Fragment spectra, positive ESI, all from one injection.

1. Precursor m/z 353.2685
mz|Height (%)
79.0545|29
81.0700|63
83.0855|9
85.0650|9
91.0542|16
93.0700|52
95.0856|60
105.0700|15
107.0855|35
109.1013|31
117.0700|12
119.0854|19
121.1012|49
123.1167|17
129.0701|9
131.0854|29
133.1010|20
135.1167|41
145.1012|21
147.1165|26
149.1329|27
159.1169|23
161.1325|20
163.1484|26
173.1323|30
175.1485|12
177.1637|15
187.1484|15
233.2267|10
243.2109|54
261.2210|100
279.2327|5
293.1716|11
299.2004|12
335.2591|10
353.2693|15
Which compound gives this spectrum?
Fragment formulas: 261.2210 C18H29O+, 243.2109 C18H27+, 95.0856 C7H11+, 81.0700 C6H9+. Composition C21H37O4+; not identified further. RT = 10.1 min

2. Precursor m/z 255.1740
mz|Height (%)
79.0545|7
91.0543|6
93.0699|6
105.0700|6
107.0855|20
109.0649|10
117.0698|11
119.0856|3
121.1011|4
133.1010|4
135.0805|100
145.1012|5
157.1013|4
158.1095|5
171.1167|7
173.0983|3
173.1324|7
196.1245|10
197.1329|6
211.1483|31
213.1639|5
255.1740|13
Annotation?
Main product ions: 211.1483 C16H19+, 135.0805 C9H11O+, 117.0698 C9H9+, 107.0855 C8H11+. Composition C18H23O+; not identified further. RT = 10.7 min

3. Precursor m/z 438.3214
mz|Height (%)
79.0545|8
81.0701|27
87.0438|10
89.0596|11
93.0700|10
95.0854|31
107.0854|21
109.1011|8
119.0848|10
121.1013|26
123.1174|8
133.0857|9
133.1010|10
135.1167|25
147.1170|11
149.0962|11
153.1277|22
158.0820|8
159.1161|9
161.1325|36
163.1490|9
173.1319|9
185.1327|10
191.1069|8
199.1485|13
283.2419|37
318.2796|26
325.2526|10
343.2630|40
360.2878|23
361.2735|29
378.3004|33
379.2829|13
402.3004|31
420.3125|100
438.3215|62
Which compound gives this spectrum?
Composition C25H44NO5+; not identified further. RT = 10.8 min

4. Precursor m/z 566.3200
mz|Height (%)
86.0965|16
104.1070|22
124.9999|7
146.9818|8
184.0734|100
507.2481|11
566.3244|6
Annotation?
Assigned ions: 507.2481 C25H41NaO7P+, 104.1070 C5H14NO+, 86.0965 C5H12N+. Composition C28H50NNaO7P+; not identified further. Class: Glycerophospholipids. RT = 10.0 min

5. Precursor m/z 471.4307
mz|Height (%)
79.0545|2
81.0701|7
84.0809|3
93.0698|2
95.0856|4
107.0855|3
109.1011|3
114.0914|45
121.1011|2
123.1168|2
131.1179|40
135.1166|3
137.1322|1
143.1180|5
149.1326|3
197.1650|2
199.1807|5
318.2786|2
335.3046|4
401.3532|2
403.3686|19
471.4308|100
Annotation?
Fragment formulas: 403.3686 C26H47N2O+, 199.1807 C11H23N2O+, 143.1180 C7H15N2O+, 131.1179 C6H15N2O+, 114.0914 C6H12NO+, 81.0701 C6H9+. Ion C31H55N2O+, likely [M+H]+ of C31H54N2O; structure open. Class: Prenol lipids. RT = 10.5 min.
Structure candidates for C31H54N2O [M+H]+, most likely first: CC(=O)NCCCCN(CC=C(C)C)CC=C(C)CCC=C(C)CCC=C(C)CCC=C(C)C (in silico): 10%; not listed: 90%

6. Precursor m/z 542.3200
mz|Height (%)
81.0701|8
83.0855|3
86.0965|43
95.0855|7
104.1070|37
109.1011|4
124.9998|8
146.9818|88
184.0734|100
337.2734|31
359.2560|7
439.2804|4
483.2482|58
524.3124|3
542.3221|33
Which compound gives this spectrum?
Peaks explained: 483.2482 C23H41NaO7P+, 146.9818 C2H5NaO4P+, 104.1070 C5H14NO+, 86.0965 C5H12N+. Composition C26H50NNaO7P+; not identified further. Class: Glycerophospholipids. RT = 9.9 min

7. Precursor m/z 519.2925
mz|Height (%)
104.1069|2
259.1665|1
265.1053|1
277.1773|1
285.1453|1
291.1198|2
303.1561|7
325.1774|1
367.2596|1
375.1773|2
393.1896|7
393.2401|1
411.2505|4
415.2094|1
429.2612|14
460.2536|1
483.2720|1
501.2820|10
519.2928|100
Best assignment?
Main product ions: 501.2820 C27H42NaO7+, 429.2612 C24H38NaO5+. Ion C27H44NaO8+, likely [M+Na]+ of C27H44O8; structure open. RT = 10.3 min

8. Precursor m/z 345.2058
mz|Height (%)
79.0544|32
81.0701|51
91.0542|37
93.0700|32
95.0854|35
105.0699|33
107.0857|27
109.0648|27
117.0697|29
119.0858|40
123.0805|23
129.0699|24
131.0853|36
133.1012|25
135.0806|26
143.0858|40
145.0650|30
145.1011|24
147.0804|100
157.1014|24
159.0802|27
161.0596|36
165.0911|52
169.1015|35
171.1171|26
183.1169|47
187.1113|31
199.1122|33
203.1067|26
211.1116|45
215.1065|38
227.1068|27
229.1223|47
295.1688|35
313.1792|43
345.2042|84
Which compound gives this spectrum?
Peaks explained: 165.0911 C10H13O2+, 147.0804 C10H11O+, 81.0701 C6H9+. Composition C21H29O4+; not identified further. RT = 10.3 min

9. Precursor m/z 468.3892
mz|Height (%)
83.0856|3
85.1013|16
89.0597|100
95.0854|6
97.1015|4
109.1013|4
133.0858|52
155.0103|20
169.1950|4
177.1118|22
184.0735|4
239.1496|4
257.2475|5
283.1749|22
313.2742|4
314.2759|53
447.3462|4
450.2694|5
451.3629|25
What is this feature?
Fragment formulas: 451.3629 C24H51O7+, 283.1749 C12H27O7+, 257.2475 C16H33O2+, 97.1015 C7H13+, 95.0854 C7H11+, 85.1013 C6H13+. Ion C24H54NO7+, likely [M+NH4]+ of C24H50O7; structure open. Class: Organooxygen compounds. RT = 10.9 min.
Structure candidates for C24H50O7 [M+NH4]+, most likely first: Hexaethylene glycol monododecyl ether, CCCCCCCCCCCCOCCOCCOCCOCCOCCOCCO: 46%; not listed: 54%

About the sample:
Source given for the study: environmental samples
Acquired on: Q Exactive
Material: seawater dissolved organic matter
Extract: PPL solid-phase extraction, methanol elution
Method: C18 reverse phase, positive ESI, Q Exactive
Latitude and longitude as deposited: 34.85 N, 121.56 W
Project: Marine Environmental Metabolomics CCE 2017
